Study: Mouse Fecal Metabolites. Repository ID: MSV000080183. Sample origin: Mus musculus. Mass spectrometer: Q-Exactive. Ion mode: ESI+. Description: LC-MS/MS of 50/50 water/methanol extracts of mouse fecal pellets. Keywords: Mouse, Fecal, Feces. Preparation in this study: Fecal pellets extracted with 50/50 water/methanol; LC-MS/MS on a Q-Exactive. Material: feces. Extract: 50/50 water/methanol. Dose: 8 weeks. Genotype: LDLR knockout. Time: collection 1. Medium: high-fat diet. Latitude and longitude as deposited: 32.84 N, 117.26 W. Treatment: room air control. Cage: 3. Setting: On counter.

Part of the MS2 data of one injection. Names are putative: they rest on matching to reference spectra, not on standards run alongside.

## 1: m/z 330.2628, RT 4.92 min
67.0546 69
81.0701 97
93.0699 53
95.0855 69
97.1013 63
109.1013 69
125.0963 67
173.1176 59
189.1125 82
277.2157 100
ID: Likely formula C18H32O4 ([M+NH4]+, ion C18H36NO4+). Estimated probability 0.98.
Peaks:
67.0546 = C5H7+
81.0701 = C6H9+
93.0699 = C7H9+
95.0855 = C7H11+
97.1013 = C7H13+
109.1013 = C8H13+
125.0963 = C8H13O+
173.1176 = C9H17O3+
189.1125 = C9H17O4+
277.2157 = C18H29O2+ loss of 2 H2O + NH3

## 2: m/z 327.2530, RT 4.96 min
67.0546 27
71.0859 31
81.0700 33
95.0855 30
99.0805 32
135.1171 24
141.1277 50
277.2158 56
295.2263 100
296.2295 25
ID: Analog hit: FA 18:1;O methyl ester | [M+H-H2O]+ | delta +31.9898 | +O2. Ion formula C19H35O4+. The formula is firmer than the structure.
Peaks:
67.0546 = C5H7+
71.0859 = C5H11+
81.0700 = C6H9+
95.0855 = C7H11+
135.1171 = C10H15+
277.2158 = C18H29O2+ loss of CH6O2
295.2263 = C18H31O3+ loss of CH4O

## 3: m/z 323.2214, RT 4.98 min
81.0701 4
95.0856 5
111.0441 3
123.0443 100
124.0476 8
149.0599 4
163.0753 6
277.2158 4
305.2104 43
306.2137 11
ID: Composition C19H31O4+; not identified further. Estimated probability 1.00.
Peaks:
81.0701 = C6H9+
95.0856 = C7H11+
123.0443 = C7H7O2+
163.0753 = C10H11O2+
277.2158 = C18H29O2+ loss of CH2O2
305.2104 = C19H29O3+ loss of H2O

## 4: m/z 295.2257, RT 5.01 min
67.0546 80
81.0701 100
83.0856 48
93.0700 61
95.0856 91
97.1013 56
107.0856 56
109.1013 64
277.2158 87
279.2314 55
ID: Composition C18H31O3+; not identified further. Estimated probability 1.00.
Peaks:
67.0546 = C5H7+
81.0701 = C6H9+
83.0856 = C6H11+
93.0700 = C7H9+
95.0856 = C7H11+
97.1013 = C7H13+
107.0856 = C8H11+
109.1013 = C8H13+
277.2158 = C18H29O2+ loss of H2O

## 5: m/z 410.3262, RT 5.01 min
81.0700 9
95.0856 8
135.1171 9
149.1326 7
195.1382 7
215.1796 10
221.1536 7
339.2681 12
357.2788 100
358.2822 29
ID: Composition C24H44NO4+; not identified further. Class: Steroids and steroid derivatives. Estimated probability 1.00.
Peaks:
81.0700 = C6H9+
95.0856 = C7H11+
135.1171 = C10H15+
149.1326 = C11H17+
195.1382 = C12H19O2+
215.1796 = C16H23+
221.1536 = C14H21O2+
339.2681 = C24H35O+ loss of H9NO3
357.2788 = C24H37O2+ loss of 2 H2O + NH3

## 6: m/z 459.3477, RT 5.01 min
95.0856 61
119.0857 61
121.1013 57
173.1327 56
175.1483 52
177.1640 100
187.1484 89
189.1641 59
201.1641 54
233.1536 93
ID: Likely formula C29H46O4 ([M+H]+, ion C29H47O4+). Class: Prenol lipids. Estimated probability 0.98.
Peaks:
95.0856 = C7H11+
119.0857 = C9H11+
121.1013 = C9H13+
173.1327 = C13H17+
175.1483 = C13H19+
177.1640 = C13H21+
187.1484 = C14H19+
189.1641 = C14H21+
201.1641 = C15H21+
233.1536 = C15H21O2+

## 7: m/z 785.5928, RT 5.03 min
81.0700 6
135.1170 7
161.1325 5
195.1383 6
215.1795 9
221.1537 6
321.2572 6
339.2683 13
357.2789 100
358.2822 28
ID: Composition C48H81O8+; not identified further. Class: Steroids and steroid derivatives. Estimated probability 1.00.
Peaks:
81.0700 = C6H9+
135.1170 = C10H15+
161.1325 = C12H17+
195.1383 = C12H19O2+
215.1795 = C16H23+
221.1537 = C14H21O2+
321.2572 = C24H33+
339.2683 = C24H35O+
357.2789 = C24H37O2+
Ranked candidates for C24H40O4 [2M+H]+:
0.30 Hyodeoxycholic acid, CC(CCC(=O)O)C1CCC2C3CC(O)C4CC(O)CCC4(C)C3CCC12C
0.12 ChenoDeoxyCholic acid, CC(CCC(=O)O)C1CCC2C3C(O)CC4CC(O)CCC4(C)C3CCC12C
0.04 CC(CCC(=O)O)C1CCC2C3CCC4CC(O)CCC4(C)C3C(O)CC12C
0.54 none of these

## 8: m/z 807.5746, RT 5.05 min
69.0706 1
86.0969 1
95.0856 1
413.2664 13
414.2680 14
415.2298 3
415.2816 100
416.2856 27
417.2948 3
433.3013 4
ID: Composition C48H80NaO8+; not identified further. Class: Steroids and steroid derivatives. Estimated probability 1.00.

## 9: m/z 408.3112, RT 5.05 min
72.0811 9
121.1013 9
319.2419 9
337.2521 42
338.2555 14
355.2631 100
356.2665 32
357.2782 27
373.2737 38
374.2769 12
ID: Composition C24H42NO4+; not identified further. Class: Steroids and steroid derivatives. Estimated probability 1.00.
Peaks:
121.1013 = C9H13+
319.2419 = C24H31+ loss of H11NO4
337.2521 = C24H33O+ loss of H9NO3
355.2631 = C24H35O2+ loss of 2 H2O + NH3
373.2737 = C24H37O3+ loss of H2O + NH3

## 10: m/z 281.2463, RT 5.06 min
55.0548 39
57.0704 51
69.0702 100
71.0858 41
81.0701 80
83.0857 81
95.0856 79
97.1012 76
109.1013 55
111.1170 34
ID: Composition C18H33O2+; not identified further. Class: Fatty Acyls. Estimated probability 1.00.
Peaks:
55.0548 = C4H7+
57.0704 = C4H9+
69.0702 = C5H9+
71.0858 = C5H11+
81.0701 = C6H9+
83.0857 = C6H11+
95.0856 = C7H11+
97.1012 = C7H13+
109.1013 = C8H13+
111.1170 = C8H15+

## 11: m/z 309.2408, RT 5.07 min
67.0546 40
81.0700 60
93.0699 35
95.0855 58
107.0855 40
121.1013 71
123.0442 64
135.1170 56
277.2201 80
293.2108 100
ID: Composition C19H33O3+; not identified further. Estimated probability 1.00.
Peaks:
67.0546 = C5H7+
81.0700 = C6H9+
93.0699 = C7H9+
95.0855 = C7H11+
107.0855 = C8H11+
121.1013 = C9H13+
123.0442 = C7H7O2+
135.1170 = C10H15+
293.2108 = C18H29O3+ loss of CH4

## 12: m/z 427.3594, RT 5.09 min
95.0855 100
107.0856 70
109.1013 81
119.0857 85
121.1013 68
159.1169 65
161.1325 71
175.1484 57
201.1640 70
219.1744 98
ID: Composition C29H47O2+; not identified further. Class: Prenol lipids. Estimated probability 1.00.
Peaks:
95.0855 = C7H11+
107.0856 = C8H11+
109.1013 = C8H13+
119.0857 = C9H11+
121.1013 = C9H13+
159.1169 = C12H15+
161.1325 = C12H17+
175.1484 = C13H19+
201.1640 = C15H21+
219.1744 = C15H23O+

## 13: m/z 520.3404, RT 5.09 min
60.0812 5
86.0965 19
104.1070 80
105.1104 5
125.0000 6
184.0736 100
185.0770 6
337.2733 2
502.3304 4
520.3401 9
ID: LPC 18:2, C26H50NO7P, [M+H]+; lysophosphatidylcholine by its class-specific fragments. The chain is known only by its carbons and double bonds.
Peaks:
60.0812 = C3H10N+
86.0965 = C5H12N+
104.1070 = C5H14NO+
125.0000 = C2H6O4P+
184.0736 = C5H15NO4P+
520.3401 = precursor

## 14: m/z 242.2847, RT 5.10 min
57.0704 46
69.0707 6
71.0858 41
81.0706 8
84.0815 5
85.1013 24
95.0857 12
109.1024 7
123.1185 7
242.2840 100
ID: Composition C16H36N+; not identified further. Estimated probability 1.00.
Peaks:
57.0704 = C4H9+
69.0707 = C5H9+
71.0858 = C5H11+
85.1013 = C6H13+
242.2840 = precursor

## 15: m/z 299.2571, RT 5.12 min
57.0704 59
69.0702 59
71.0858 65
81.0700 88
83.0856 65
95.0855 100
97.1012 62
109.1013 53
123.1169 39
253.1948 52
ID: Composition C18H35O3+; not identified further. Estimated probability 1.00.
Peaks:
57.0704 = C4H9+
69.0702 = C5H9+
71.0858 = C5H11+
81.0700 = C6H9+
83.0856 = C6H11+
95.0855 = C7H11+
97.1012 = C7H13+
109.1013 = C8H13+
123.1169 = C9H15+

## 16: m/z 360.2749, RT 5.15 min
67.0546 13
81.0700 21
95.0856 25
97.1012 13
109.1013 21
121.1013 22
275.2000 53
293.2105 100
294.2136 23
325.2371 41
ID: Likely formula C19H34O5 ([M+NH4]+, ion C19H38NO5+). Estimated probability 0.97.
Peaks:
67.0546 = C5H7+
81.0700 = C6H9+
95.0856 = C7H11+
97.1012 = C7H13+
109.1013 = C8H13+
121.1013 = C9H13+
275.2000 = C18H27O2+ loss of CH11NO3
293.2105 = C18H29O3+ loss of CH9NO2
325.2371 = C19H33O4+ loss of H2O + NH3

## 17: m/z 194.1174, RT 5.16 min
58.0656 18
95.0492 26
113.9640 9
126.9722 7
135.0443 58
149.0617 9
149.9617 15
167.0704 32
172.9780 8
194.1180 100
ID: Composition C11H16NO2+; not identified further. Estimated probability 0.97.
Peaks:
58.0656 = C3H8N+
95.0492 = C6H7O+ loss of C5H9NO
135.0443 = C8H7O2+ loss of C3H9N
194.1180 = precursor

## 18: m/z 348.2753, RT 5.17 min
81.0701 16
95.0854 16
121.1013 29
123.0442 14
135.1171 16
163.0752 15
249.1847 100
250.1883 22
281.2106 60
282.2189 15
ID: Likely formula C18H34O5 ([M+NH4]+, ion C18H38NO5+). Class: Fatty Acyls. Estimated probability 0.94.
Peaks:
81.0701 = C6H9+
95.0854 = C7H11+
121.1013 = C9H13+
123.0442 = C7H7O2+
135.1171 = C10H15+
163.0752 = C10H11O2+
249.1847 = C16H25O2+ loss of C2H13NO3
281.2106 = C17H29O3+ loss of CH9NO2
Ranked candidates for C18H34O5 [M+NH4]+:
0.11 COC(=O)CCCCCCCC(O)CCCCCCC(=O)OC (in silico)
0.03 COC(=O)CCCCCCCCC(O)CCCCCC(=O)OC (in silico)
0.86 none of these

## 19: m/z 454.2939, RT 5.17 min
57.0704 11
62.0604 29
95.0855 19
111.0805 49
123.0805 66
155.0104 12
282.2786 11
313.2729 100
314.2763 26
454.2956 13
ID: Level 3: LPE 16:0 | C21H44NO7P | [M+H]+.
Peaks:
57.0704 = C4H9+
62.0604 = C2H8NO+
95.0855 = C7H11+
111.0805 = C7H11O+
123.0805 = C8H11O+
155.0104 = C3H8O5P+
282.2786 = C18H36NO+
313.2729 = C19H37O3+
454.2956 = precursor

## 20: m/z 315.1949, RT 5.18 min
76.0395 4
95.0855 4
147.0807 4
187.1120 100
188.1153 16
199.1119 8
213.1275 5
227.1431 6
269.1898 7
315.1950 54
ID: [M+H]+, C20H26O3, CC12CCCC(C)(C(=O)O)C1CC(=O)c1cc(C(C)C)ccc12, 1,4a-dimethyl-9-oxo-7-propan-2-yl-3,4,10,10a-tetrahydro-2H-phenanthrene-1-carboxylic acid [level 2]. Belongs to Lipids and lipid-like molecules / Prenol lipids.
Peaks:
147.0807 = C10H11O+
187.1120 = C13H15O+
199.1119 = C14H15O+
213.1275 = C15H17O+
227.1431 = C16H19O+ loss of C4H8O2
269.1898 = C19H25O+ loss of CH2O2
315.1950 = precursor

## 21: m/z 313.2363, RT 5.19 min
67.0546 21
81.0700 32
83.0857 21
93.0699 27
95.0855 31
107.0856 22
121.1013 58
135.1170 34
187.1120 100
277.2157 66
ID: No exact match. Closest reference: FA 18:2;O3 ([M+H-H2O]+ 311.2217), shifted by +2.0157 (+H2). Ion formula C18H33O4+. The formula is firmer than the structure.
Peaks:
67.0546 = C5H7+
81.0700 = C6H9+
83.0857 = C6H11+
93.0699 = C7H9+
95.0855 = C7H11+
107.0856 = C8H11+
121.1013 = C9H13+
135.1170 = C10H15+
277.2157 = C18H29O2+ loss of 2 H2O

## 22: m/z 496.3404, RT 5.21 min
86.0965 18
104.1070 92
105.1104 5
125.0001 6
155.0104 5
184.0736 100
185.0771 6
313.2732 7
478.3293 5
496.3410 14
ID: Lipid: LPC 16:0 (C24H50NO7P, [M+H]+).
Peaks:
86.0965 = C5H12N+
104.1070 = C5H14NO+
125.0001 = C2H6O4P+
155.0104 = C3H8O5P+
184.0736 = C5H15NO4P+
313.2732 = C19H37O3+
478.3293 = C24H49NO6P+ loss of H2O
496.3410 = precursor

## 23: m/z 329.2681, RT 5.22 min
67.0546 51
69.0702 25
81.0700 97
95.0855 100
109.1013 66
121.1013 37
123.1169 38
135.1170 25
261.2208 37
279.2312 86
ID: Likely formula C19H36O4 ([M+H]+, ion C19H37O4+). Estimated probability 0.86.
Peaks:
67.0546 = C5H7+
69.0702 = C5H9+
81.0700 = C6H9+
95.0855 = C7H11+
109.1013 = C8H13+
121.1013 = C9H13+
123.1169 = C9H15+
135.1170 = C10H15+
261.2208 = C18H29O+ loss of CH8O3
279.2312 = C18H31O2+ loss of CH6O2

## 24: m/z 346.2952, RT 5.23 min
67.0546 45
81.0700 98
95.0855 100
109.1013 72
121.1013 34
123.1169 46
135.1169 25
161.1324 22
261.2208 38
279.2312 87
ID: Likely formula C19H36O4 ([M+NH4]+, ion C19H40NO4+). Estimated probability 0.94.
Peaks:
67.0546 = C5H7+
81.0700 = C6H9+
95.0855 = C7H11+
109.1013 = C8H13+
121.1013 = C9H13+
123.1169 = C9H15+
135.1169 = C10H15+
161.1324 = C12H17+
261.2208 = C18H29O+ loss of CH11NO3
279.2312 = C18H31O2+ loss of CH9NO2

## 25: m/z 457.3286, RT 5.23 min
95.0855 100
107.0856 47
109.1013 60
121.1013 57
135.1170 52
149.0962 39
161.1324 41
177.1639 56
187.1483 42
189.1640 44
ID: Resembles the [M+H]+ spectrum of Betulonic acid (C=C(C)C1CCC2(C(=O)O)CCC3(C)C(CCC4C5(C)CCC(=O)C(C)(C)C5CCC43C)C12, m/z 455.3520); the precursor differs by +O -CH2. Ion C29H45O4+, neutral C29H44O4. The formula is firmer than the structure.
Peaks:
95.0855 = C7H11+
107.0856 = C8H11+
109.1013 = C8H13+
121.1013 = C9H13+
135.1170 = C10H15+
149.0962 = C10H13O+
161.1324 = C12H17+
177.1639 = C13H21+
187.1483 = C14H19+
189.1640 = C14H21+

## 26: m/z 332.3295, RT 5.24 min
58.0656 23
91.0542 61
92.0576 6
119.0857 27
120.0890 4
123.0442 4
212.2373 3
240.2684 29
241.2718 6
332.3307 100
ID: [M]+ of C23H42N: Benzyl-dimethyl-tetradecylammonium, CCCCCCCCCCCCCC[N+](C)(C)Cc1ccccc1, or an isomer much like it. Class: Benzene and substituted derivatives. Estimated probability 0.93.
Peaks:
58.0656 = C3H8N+
91.0542 = C7H7+
119.0857 = C9H11+
212.2373 = C14H30N+
240.2684 = C16H34N+ loss of C7H8
332.3307 = precursor
Ranked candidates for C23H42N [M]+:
0.93 Benzyl-dimethyl-tetradecylammonium, CCCCCCCCCCCCCC[N+](C)(C)Cc1ccccc1
0.07 none of these

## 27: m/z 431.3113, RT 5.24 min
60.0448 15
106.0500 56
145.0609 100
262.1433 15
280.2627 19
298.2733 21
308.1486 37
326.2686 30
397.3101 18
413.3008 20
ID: Likely formula C22H42N2O6 ([M+H]+, ion C22H43N2O6+). Class: Carboxylic acids and derivatives. Estimated probability 1.00.
Peaks:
60.0448 = C2H6NO+
106.0500 = C3H8NO3+
145.0609 = C5H9N2O3+
280.2627 = C18H34NO+
298.2733 = C18H36NO2+
326.2686 = C19H36NO3+
413.3008 = C22H41N2O5+ loss of H2O
Ranked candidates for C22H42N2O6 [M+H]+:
0.23 N-3-hydroxy-13-methyl-hexadecanoyl glycyl-serine, CC(C)CCCCCCCCCCCC(O)CC(=O)NCC(=O)NC(CO)C(=O)O
0.06 CCCCCCCCCCCCCCC(O)CC(=O)NCC(=O)NC(CO)C(=O)O (in silico)
0.03 CCCC(C)CCCCCCCCCC(O)CC(=O)NCC(=O)NC(CO)C(=O)O
0.68 none of these

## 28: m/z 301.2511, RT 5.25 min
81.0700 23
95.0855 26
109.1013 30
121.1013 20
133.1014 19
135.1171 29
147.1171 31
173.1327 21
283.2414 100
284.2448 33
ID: Composition C21H33O+; not identified further. Class: Steroids and steroid derivatives. Estimated probability 1.00.
Peaks:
81.0700 = C6H9+
95.0855 = C7H11+
109.1013 = C8H13+
121.1013 = C9H13+
133.1014 = C10H13+
135.1171 = C10H15+
147.1171 = C11H15+
173.1327 = C13H17+
283.2414 = C21H31+ loss of H2O

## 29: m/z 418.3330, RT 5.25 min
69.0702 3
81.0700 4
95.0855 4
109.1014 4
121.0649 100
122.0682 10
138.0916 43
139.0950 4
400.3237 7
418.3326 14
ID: Likely formula C26H43NO3 ([M+H]+, ion C26H44NO3+). Class: Phenols. Estimated probability 0.94.
Peaks:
81.0700 = C6H9+
95.0855 = C7H11+
121.0649 = C8H9O+
138.0916 = C8H12NO+
400.3237 = C26H42NO2+ loss of H2O
418.3326 = precursor

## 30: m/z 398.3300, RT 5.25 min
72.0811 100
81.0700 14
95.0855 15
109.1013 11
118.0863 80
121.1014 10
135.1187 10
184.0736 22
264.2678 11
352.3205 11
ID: Composition C23H44NO4+; not identified further. Class: Carboxylic acids and derivatives. Estimated probability 1.00.
Peaks:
72.0811 = C4H10N+
81.0700 = C6H9+
95.0855 = C7H11+
109.1013 = C8H13+
118.0863 = C5H12NO2+
121.1014 = C9H13+
264.2678 = C18H34N+
352.3205 = C22H42NO2+ loss of CH2O2

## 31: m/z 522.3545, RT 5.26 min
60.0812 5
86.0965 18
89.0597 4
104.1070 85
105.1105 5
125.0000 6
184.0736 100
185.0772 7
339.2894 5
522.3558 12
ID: lysophosphatidylcholine; LPC 18:1; C26H52NO7P; [M+H]+.
Peaks:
60.0812 = C3H10N+
86.0965 = C5H12N+
104.1070 = C5H14NO+
125.0000 = C2H6O4P+
184.0736 = C5H15NO4P+
339.2894 = C21H39O3+
522.3558 = precursor

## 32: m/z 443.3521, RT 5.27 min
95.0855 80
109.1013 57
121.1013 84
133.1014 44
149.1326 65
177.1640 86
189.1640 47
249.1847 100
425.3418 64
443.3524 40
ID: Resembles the [M+H]+ spectrum of Soyaspongenol C (CC1(C)C=CC2(C)CCC3(C)C(=CCC4C5(C)CCC(O)C(C)(CO)C5CCC43C)C2C1, m/z 441.3727); the precursor differs by +O -CH2. So [M+H]+ of C29H46O3. The scaffold is a hypothesis.
Peaks:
95.0855 = C7H11+
109.1013 = C8H13+
121.1013 = C9H13+
133.1014 = C10H13+
149.1326 = C11H17+
177.1640 = C13H21+
189.1640 = C14H21+
249.1847 = C16H25O2+
425.3418 = C29H45O2+ loss of H2O
443.3524 = precursor

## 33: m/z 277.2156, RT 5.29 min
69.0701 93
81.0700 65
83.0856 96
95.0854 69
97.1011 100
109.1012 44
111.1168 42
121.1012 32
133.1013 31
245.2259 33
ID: Composition C18H29O2+; not identified further. Estimated probability 1.00.
Peaks:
69.0701 = C5H9+
81.0700 = C6H9+
83.0856 = C6H11+
95.0854 = C7H11+
97.1011 = C7H13+
109.1012 = C8H13+
111.1168 = C8H15+
121.1012 = C9H13+
133.1013 = C10H13+

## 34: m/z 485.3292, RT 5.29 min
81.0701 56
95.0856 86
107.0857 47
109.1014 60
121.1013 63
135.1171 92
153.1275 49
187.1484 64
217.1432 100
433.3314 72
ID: Composition C30H45O5+; not identified further. Estimated probability 0.98.
Peaks:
81.0701 = C6H9+
95.0856 = C7H11+
107.0857 = C8H11+
109.1014 = C8H13+
121.1013 = C9H13+
135.1171 = C10H15+
153.1275 = C10H17O+
187.1484 = C14H19+
217.1432 = C11H21O4+

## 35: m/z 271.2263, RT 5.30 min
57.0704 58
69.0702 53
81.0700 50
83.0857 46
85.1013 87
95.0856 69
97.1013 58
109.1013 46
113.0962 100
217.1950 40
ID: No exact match. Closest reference: 9,10-Dihydroxystearic acid, CCCCCCCCC(O)C(O)CCCCCCCC(=O)O ([M+H-H2O]+ 299.2581), shifted by -28.0313 (-C2H4). Ion formula C16H31O3+. The link is tentative.
Peaks:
57.0704 = C4H9+
69.0702 = C5H9+
81.0700 = C6H9+
83.0857 = C6H11+
85.1013 = C6H13+
95.0856 = C7H11+
97.1013 = C7H13+
109.1013 = C8H13+
113.0962 = C7H13O+
217.1950 = C16H25+ loss of 3 H2O

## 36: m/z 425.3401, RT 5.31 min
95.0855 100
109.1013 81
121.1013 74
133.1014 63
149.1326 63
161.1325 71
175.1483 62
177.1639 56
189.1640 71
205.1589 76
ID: Composition C29H45O2+; not identified further. Estimated probability 1.00. May be an in-source fragment of 32.
Peaks:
95.0855 = C7H11+
109.1013 = C8H13+
121.1013 = C9H13+
133.1014 = C10H13+
149.1326 = C11H17+
161.1325 = C12H17+
175.1483 = C13H19+
177.1639 = C13H21+
189.1640 = C14H21+
205.1589 = C14H21O+

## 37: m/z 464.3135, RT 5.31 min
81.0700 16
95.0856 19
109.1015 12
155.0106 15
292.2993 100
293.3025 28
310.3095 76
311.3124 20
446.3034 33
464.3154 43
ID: Likely formula C23H46NO6P ([M+H]+, ion C23H47NO6P+). Class: Glycerophospholipids. Estimated probability 0.95.
Peaks:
81.0700 = C6H9+
95.0856 = C7H11+
109.1015 = C8H13+
155.0106 = C3H8O5P+
292.2993 = C20H38N+
310.3095 = C20H40NO+
446.3034 = C23H45NO5P+ loss of H2O
464.3154 = precursor
Ranked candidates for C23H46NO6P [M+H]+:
0.13 CCCCCC=CCC=CCCCCCCCCNCCOP(=O)(O)OCC(O)CO (in silico)
0.87 none of these

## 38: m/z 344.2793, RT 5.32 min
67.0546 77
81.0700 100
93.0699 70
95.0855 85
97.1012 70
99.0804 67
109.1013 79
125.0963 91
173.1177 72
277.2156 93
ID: Likely formula C19H34O4 ([M+NH4]+, ion C19H38NO4+). Estimated probability 0.98.
Peaks:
67.0546 = C5H7+
81.0700 = C6H9+
93.0699 = C7H9+
95.0855 = C7H11+
97.1012 = C7H13+
99.0804 = C6H11O+
109.1013 = C8H13+
125.0963 = C8H13O+
173.1177 = C9H17O3+
277.2156 = C18H29O2+ loss of CH9NO2
